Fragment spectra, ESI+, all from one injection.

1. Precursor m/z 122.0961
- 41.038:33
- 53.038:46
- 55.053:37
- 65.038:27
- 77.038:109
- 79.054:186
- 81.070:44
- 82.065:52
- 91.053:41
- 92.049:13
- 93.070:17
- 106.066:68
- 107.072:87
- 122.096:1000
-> Ion C8H12N+, likely [M+H]+ of C8H11N; structure open. Estimated probability 0.96. RT 687 s.
Chance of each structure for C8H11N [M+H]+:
2,4,6-Trimethylpyridine, Cc1cc(C)nc(C)c1 (0.48)
2,3,6-trimethylpyridine, Cc1ccc(C)c(C)n1 (0.06)
other (0.46)
Annotated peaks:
41.038 C3H5+ loss of C5H7N
53.038 C4H5+ loss of C4H7N
55.053 C4H7+ loss of C4H5N
65.038 C5H5+ loss of C3H7N
77.038 C6H5+ loss of C2H7N
79.054 C6H7+ loss of C2H5N
81.070 C6H9+ loss of C2H3N
82.065 C5H8N+ loss of C3H4
91.053 C7H7+ loss of CH5N
92.049 C6H6N+ loss of C2H6
93.070 C7H9+ loss of CH3N
106.066 C7H8N+ loss of CH4
107.072 C7H9N+•
122.096 C8H12N+ precursor

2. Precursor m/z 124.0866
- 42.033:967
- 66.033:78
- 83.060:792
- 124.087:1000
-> Composition C6H10N3+; not identified further. Estimated probability 0.98. RT 682 s.
Annotated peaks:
42.033 C2H4N+ loss of C4H6N2
66.033 C4H4N+ loss of C2H6N2
83.060 C4H7N2+ loss of C2H3N
124.087 C6H10N3+ precursor

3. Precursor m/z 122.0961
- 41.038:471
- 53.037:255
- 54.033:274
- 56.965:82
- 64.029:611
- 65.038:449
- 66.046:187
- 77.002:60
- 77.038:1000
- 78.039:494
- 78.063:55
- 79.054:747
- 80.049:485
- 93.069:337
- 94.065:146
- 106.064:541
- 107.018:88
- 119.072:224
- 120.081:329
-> Ion C8H12N+, likely [M+H]+ of C8H11N; structure open. Likely class: Pyridines and derivatives. Estimated probability 0.93. RT 684 s.
Chance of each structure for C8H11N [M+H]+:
2,4,6-Trimethylpyridine, Cc1cc(C)nc(C)c1 (0.28)
2,3,6-trimethylpyridine, Cc1ccc(C)c(C)n1 (0.06)
2,3,5-Trimethylpyridine, Cc1cnc(C)c(C)c1 (0.04)
other (0.62)
Annotated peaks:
41.038 C3H5+ loss of C5H7N
53.037 C4H5+ loss of C4H7N
54.033 C3H4N+ loss of C5H8
65.038 C5H5+ loss of C3H7N
77.038 C6H5+ loss of C2H7N
79.054 C6H7+ loss of C2H5N
80.049 C5H6N+ loss of C3H6
94.065 C6H8N+ loss of C2H4
106.064 C7H8N+ loss of CH4

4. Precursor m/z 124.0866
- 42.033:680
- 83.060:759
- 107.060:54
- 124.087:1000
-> Composition C6H10N3+; not identified further. Estimated probability 1.00. RT 680 s.
Annotated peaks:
42.033 C2H4N+ loss of C4H6N2
83.060 C4H7N2+ loss of C2H3N
107.060 C6H7N2+ loss of NH3
124.087 C6H10N3+ precursor

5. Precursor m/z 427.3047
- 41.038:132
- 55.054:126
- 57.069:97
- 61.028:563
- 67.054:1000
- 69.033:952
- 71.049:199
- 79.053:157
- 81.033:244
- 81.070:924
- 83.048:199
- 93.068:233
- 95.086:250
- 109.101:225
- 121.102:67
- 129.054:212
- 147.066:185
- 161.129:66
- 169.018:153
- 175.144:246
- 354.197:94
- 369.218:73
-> Composition C24H43O6+; not identified further. Estimated probability 0.93. RT 677 s.
Chance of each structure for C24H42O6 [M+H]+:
CCCCCC=CCC=CCCCCCCCC(=O)OCC(O)C1OCC(O)C1O (0.13)
CCCCCC=CCC=CCCCCCCCC(=O)OC(CO)C1OCC(O)C1O (0.04)
other (0.83)
Annotated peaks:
41.038 C3H5+
55.054 C4H7+
57.069 C4H9+
61.028 C2H5O2+
67.054 C5H7+
69.033 C4H5O+
71.049 C4H7O+
81.033 C5H5O+
81.070 C6H9+
95.086 C7H11+
109.101 C8H13+
129.054 C6H9O3+
147.066 C6H11O4+

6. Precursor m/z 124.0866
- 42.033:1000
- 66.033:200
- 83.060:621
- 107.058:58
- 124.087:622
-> Composition C6H10N3+; not identified further. Estimated probability 1.00. RT 674 s.
Annotated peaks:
42.033 C2H4N+ loss of C4H6N2
66.033 C4H4N+ loss of C2H6N2
83.060 C4H7N2+ loss of C2H3N
124.087 C6H10N3+ precursor

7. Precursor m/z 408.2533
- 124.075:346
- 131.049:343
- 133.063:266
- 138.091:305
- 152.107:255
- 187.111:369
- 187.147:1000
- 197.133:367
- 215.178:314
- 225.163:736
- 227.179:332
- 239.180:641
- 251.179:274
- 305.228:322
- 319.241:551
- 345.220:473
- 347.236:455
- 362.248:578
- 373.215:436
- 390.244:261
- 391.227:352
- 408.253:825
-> Best ion formula, uncertain: C26H34NO3+. Estimated probability 0.80. RT 683 s.
Annotated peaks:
124.075 C7H10NO+
131.049 C9H7O+
138.091 C8H12NO+
152.107 C9H14NO+
187.111 C13H15O+
187.147 C14H19+
197.133 C15H17+
215.178 C16H23+
225.163 C17H21+
227.179 C17H23+
239.180 C18H23+
251.179 C19H23+
319.241 C24H31+ loss of C2H3NO3
345.220 C25H29O+ loss of CH5NO2
347.236 C25H31O+ loss of CH3NO2
362.248 C25H32NO+ loss of CH2O2
373.215 C26H29O2+ loss of H2O + NH3
391.227 C26H31O3+ loss of NH3
408.253 C26H34NO3+ precursor

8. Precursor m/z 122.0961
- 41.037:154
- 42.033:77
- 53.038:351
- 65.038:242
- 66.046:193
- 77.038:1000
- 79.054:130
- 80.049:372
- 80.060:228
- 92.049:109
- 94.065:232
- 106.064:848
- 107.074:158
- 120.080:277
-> Ion C8H12N+, likely [M+H]+ of C8H11N; structure open. Likely class: Pyridines and derivatives. Estimated probability 0.98. RT 675 s.
Chance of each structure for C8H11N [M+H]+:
2,4,6-Trimethylpyridine, Cc1cc(C)nc(C)c1 (0.28)
2,3,6-trimethylpyridine, Cc1ccc(C)c(C)n1 (0.06)
2,3,5-Trimethylpyridine, Cc1cnc(C)c(C)c1 (0.04)
other (0.62)
Annotated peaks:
42.033 C2H4N+ loss of C6H8
53.038 C4H5+ loss of C4H7N
65.038 C5H5+ loss of C3H7N
77.038 C6H5+ loss of C2H7N
79.054 C6H7+ loss of C2H5N
80.049 C5H6N+ loss of C3H6
92.049 C6H6N+ loss of C2H6
94.065 C6H8N+ loss of C2H4
106.064 C7H8N+ loss of CH4

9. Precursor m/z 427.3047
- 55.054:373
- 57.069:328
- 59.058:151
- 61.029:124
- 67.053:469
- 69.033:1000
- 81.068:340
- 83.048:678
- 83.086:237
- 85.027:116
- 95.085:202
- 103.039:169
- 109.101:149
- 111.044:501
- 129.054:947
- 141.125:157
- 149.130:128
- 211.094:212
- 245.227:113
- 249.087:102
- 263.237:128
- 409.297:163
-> Composition C24H43O6+; not identified further. Likely class: Fatty Acyls. Estimated probability 0.96. RT 677 s.
Annotated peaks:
55.054 C4H7+
57.069 C4H9+
61.029 C2H5O2+
67.053 C5H7+
69.033 C4H5O+
83.048 C5H7O+
83.086 C6H11+
85.027 C4H5O2+
95.085 C7H11+
103.039 C4H7O3+
109.101 C8H13+
111.044 C6H7O2+
129.054 C6H9O3+
263.237 C18H31O+

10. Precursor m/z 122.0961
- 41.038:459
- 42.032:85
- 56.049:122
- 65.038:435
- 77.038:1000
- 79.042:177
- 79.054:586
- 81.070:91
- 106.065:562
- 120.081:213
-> Ion C8H12N+, likely [M+H]+ of C8H11N; structure open. Likely class: Pyridines and derivatives. Estimated probability 0.96. RT 676 s.
Chance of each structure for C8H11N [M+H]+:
2,4,6-Trimethylpyridine, Cc1cc(C)nc(C)c1 (0.28)
2,3,6-trimethylpyridine, Cc1ccc(C)c(C)n1 (0.06)
2,3,5-Trimethylpyridine, Cc1cnc(C)c(C)c1 (0.04)
other (0.62)
Annotated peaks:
41.038 C3H5+ loss of C5H7N
56.049 C3H6N+ loss of C5H6
65.038 C5H5+ loss of C3H7N
77.038 C6H5+ loss of C2H7N
79.042 C5H5N+•
79.054 C6H7+ loss of C2H5N
81.070 C6H9+ loss of C2H3N
106.065 C7H8N+ loss of CH4

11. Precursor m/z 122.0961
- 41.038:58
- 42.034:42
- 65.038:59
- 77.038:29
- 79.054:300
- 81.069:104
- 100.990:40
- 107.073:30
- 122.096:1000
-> Composition C8H12N+; not identified further. Likely class: Pyridines and derivatives. Estimated probability 1.00. RT 676 s.
Annotated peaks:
41.038 C3H5+ loss of C5H7N
42.034 C2H4N+ loss of C6H8
65.038 C5H5+ loss of C3H7N
77.038 C6H5+ loss of C2H7N
79.054 C6H7+ loss of C2H5N
81.069 C6H9+ loss of C2H3N
122.096 C8H12N+ precursor

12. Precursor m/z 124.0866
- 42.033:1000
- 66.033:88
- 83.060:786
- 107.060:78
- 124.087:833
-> Composition C6H10N3+; not identified further. Estimated probability 0.98. RT 675 s.
Annotated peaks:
42.033 C2H4N+ loss of C4H6N2
66.033 C4H4N+ loss of C2H6N2
83.060 C4H7N2+ loss of C2H3N
107.060 C6H7N2+ loss of NH3
124.087 C6H10N3+ precursor

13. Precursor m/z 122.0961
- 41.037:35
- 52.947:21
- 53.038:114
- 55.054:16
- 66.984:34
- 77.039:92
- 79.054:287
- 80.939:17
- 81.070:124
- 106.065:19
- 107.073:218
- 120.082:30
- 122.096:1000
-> Composition C8H12N+; not identified further. Likely class: Pyridines and derivatives. Estimated probability 1.00. RT 684 s.
Annotated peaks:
53.038 C4H5+ loss of C4H7N
55.054 C4H7+ loss of C4H5N
77.039 C6H5+ loss of C2H7N
79.054 C6H7+ loss of C2H5N
81.070 C6H9+ loss of C2H3N
106.065 C7H8N+ loss of CH4
107.073 C7H9N+•
122.096 C8H12N+ precursor

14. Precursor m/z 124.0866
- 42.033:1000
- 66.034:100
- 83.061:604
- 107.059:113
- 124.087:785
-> Composition C6H10N3+; not identified further. Estimated probability 1.00. RT 689 s.
Annotated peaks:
42.033 C2H4N+ loss of C4H6N2
66.034 C4H4N+ loss of C2H6N2
83.061 C4H7N2+ loss of C2H3N
124.087 C6H10N3+ precursor

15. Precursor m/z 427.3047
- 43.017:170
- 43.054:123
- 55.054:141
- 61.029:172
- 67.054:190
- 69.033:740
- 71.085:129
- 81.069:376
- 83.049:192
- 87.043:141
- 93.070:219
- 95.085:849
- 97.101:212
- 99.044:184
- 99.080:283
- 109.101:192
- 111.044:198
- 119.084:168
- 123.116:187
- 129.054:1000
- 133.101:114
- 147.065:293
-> Composition C24H43O6+; not identified further. Likely class: Fatty Acyls. Estimated probability 0.96. RT 679 s.
Annotated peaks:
43.054 C3H7+
55.054 C4H7+
61.029 C2H5O2+
67.054 C5H7+
69.033 C4H5O+
71.085 C5H11+
81.069 C6H9+
83.049 C5H7O+
87.043 C4H7O2+
93.070 C7H9+
95.085 C7H11+
97.101 C7H13+
99.044 C5H7O2+
99.080 C6H11O+
109.101 C8H13+
111.044 C6H7O2+
123.116 C9H15+
129.054 C6H9O3+
133.101 C10H13+
147.065 C6H11O4+

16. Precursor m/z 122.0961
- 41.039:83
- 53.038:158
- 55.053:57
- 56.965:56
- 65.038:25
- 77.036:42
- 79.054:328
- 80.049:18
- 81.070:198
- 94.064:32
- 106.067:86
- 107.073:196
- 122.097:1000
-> Composition C8H12N+; not identified further. Likely class: Pyridines and derivatives. Estimated probability 1.00. RT 673 s.
Annotated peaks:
41.039 C3H5+ loss of C5H7N
53.038 C4H5+ loss of C4H7N
55.053 C4H7+ loss of C4H5N
65.038 C5H5+ loss of C3H7N
79.054 C6H7+ loss of C2H5N
80.049 C5H6N+ loss of C3H6
81.070 C6H9+ loss of C2H3N
94.064 C6H8N+ loss of C2H4
107.073 C7H9N+•
122.097 C8H12N+ precursor

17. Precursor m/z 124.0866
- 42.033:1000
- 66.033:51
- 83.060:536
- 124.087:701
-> Composition C6H10N3+; not identified further. Estimated probability 0.98. RT 687 s.
Annotated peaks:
42.033 C2H4N+ loss of C4H6N2
66.033 C4H4N+ loss of C2H6N2
83.060 C4H7N2+ loss of C2H3N
124.087 C6H10N3+ precursor

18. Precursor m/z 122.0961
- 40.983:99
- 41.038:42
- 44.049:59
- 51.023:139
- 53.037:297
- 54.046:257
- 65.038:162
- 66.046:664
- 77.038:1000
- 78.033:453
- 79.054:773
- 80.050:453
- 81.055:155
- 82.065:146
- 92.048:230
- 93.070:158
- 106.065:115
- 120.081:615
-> Ion C8H12N+, likely [M+H]+ of C8H11N; structure open. Likely class: Pyridines and derivatives. Estimated probability 0.95. RT 687 s.
Chance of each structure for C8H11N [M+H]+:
2,4,6-Trimethylpyridine, Cc1cc(C)nc(C)c1 (0.28)
2,3,6-trimethylpyridine, Cc1ccc(C)c(C)n1 (0.06)
2,3,5-Trimethylpyridine, Cc1cnc(C)c(C)c1 (0.04)
other (0.62)
Annotated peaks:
41.038 C3H5+ loss of C5H7N
44.049 C2H6N+ loss of C6H6
51.023 C4H3+ loss of C4H9N
65.038 C5H5+ loss of C3H7N
77.038 C6H5+ loss of C2H7N
78.033 C5H4N+ loss of C3H8
79.054 C6H7+ loss of C2H5N
80.050 C5H6N+ loss of C3H6
82.065 C5H8N+ loss of C3H4
93.070 C7H9+ loss of CH3N
106.065 C7H8N+ loss of CH4

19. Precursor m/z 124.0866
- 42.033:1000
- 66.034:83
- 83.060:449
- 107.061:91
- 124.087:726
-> Composition C6H10N3+; not identified further. Estimated probability 0.98. RT 678 s.
Annotated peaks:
42.033 C2H4N+ loss of C4H6N2
66.034 C4H4N+ loss of C2H6N2
83.060 C4H7N2+ loss of C2H3N
107.061 C6H7N2+ loss of NH3
124.087 C6H10N3+ precursor

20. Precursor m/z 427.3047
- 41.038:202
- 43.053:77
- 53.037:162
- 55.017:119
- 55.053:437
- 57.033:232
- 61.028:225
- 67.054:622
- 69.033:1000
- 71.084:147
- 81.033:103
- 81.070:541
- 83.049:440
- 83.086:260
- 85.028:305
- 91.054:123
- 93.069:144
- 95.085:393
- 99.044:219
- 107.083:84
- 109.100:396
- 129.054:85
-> Composition C24H43O6+; not identified further. Estimated probability 0.93. RT 679 s.
Chance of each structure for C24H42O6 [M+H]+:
CCCCCC=CCC=CCCCCCCCC(=O)OCC(O)C1OCC(O)C1O (0.13)
CCCCCC=CCC=CCCCCCCCC(=O)OC(CO)C1OCC(O)C1O (0.04)
other (0.83)
Annotated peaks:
41.038 C3H5+
55.053 C4H7+
57.033 C3H5O+
61.028 C2H5O2+
67.054 C5H7+
69.033 C4H5O+
81.033 C5H5O+
81.070 C6H9+
83.049 C5H7O+
83.086 C6H11+
85.028 C4H5O2+
91.054 C7H7+
93.069 C7H9+
95.085 C7H11+
99.044 C5H7O2+
109.100 C8H13+
129.054 C6H9O3+

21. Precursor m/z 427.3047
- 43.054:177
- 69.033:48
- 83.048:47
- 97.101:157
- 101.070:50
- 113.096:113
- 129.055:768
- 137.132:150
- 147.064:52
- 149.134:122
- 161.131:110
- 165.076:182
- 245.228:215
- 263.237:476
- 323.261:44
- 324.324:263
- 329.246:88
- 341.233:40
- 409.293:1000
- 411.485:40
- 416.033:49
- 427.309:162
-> Best ion formula, uncertain: C24H43O6+. Estimated probability 0.80. RT 682 s.
Annotated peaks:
43.054 C3H7+
69.033 C4H5O+
97.101 C7H13+
113.096 C7H13O+
129.055 C6H9O3+
137.132 C10H17+
147.064 C6H11O4+
161.131 C12H17+
165.076 C6H13O5+
263.237 C18H31O+
329.246 C22H33O2+ loss of C2H10O4
341.233 C19H33O5+ loss of C5H10O
409.293 C24H41O5+ loss of H2O
427.309 C24H43O6+ precursor

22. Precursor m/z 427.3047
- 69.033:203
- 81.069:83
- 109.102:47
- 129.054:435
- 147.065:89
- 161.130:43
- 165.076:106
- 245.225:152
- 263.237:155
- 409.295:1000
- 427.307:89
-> Composition C24H43O6+; not identified further. Likely class: Fatty Acyls. Estimated probability 0.99. RT 679 s.
Annotated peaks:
69.033 C4H5O+
81.069 C6H9+
109.102 C8H13+
129.054 C6H9O3+
147.065 C6H11O4+
165.076 C6H13O5+
245.225 C18H29+
263.237 C18H31O+
409.295 C24H41O5+ loss of H2O
427.307 C24H43O6+ precursor

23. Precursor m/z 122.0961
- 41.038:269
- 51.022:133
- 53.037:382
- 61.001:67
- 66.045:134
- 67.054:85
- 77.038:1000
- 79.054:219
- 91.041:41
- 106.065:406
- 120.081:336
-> Ion C8H12N+, likely [M+H]+ of C8H11N; structure open. Estimated probability 0.97. RT 671 s.
Chance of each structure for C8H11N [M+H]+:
2,4,6-Trimethylpyridine, Cc1cc(C)nc(C)c1 (0.28)
2,3,6-trimethylpyridine, Cc1ccc(C)c(C)n1 (0.06)
2,3,5-Trimethylpyridine, Cc1cnc(C)c(C)c1 (0.04)
other (0.62)
Annotated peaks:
41.038 C3H5+ loss of C5H7N
51.022 C4H3+ loss of C4H9N
67.054 C5H7+ loss of C3H5N
77.038 C6H5+ loss of C2H7N
79.054 C6H7+ loss of C2H5N
106.065 C7H8N+ loss of CH4

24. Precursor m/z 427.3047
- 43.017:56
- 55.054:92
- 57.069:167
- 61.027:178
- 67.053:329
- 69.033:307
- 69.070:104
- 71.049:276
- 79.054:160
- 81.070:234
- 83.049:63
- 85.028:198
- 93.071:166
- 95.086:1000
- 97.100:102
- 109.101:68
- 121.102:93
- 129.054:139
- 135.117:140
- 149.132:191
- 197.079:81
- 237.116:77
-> Composition C24H43O6+; not identified further. Estimated probability 0.93. RT 682 s.
Chance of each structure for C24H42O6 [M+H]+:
CCCCCC=CCC=CCCCCCCCC(=O)OCC(O)C1OCC(O)C1O (0.13)
CCCCCC=CCC=CCCCCCCCC(=O)OC(CO)C1OCC(O)C1O (0.04)
other (0.83)
Annotated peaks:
55.054 C4H7+
57.069 C4H9+
67.053 C5H7+
69.033 C4H5O+
69.070 C5H9+
71.049 C4H7O+
79.054 C6H7+
81.070 C6H9+
83.049 C5H7O+
85.028 C4H5O2+
93.071 C7H9+
95.086 C7H11+
97.100 C7H13+
109.101 C8H13+
121.102 C9H13+
129.054 C6H9O3+
135.117 C10H15+
149.132 C11H17+

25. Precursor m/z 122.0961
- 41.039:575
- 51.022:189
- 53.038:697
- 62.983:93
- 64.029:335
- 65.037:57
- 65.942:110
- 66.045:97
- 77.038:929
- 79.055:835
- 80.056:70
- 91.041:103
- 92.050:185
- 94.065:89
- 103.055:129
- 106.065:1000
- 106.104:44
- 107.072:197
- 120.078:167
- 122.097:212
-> Composition C8H12N+; not identified further. Likely class: Pyridines and derivatives. Estimated probability 1.00. RT 670 s.
Annotated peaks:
41.039 C3H5+ loss of C5H7N
51.022 C4H3+ loss of C4H9N
53.038 C4H5+ loss of C4H7N
77.038 C6H5+ loss of C2H7N
79.055 C6H7+ loss of C2H5N
92.050 C6H6N+ loss of C2H6
94.065 C6H8N+ loss of C2H4
106.065 C7H8N+ loss of CH4
107.072 C7H9N+•
122.097 C8H12N+ precursor

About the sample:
Sample origin: Aspergillus section Flavi
MS platform: Agilent Quadrupole Time-of-Flight LC/MS
Sample metadata: extract: isopropanol:ethyl acetate (1:3) with 1% formic acid; time: 7 days; medium: Czapek yeast agar (CYA); material: agar culture plugs
Study: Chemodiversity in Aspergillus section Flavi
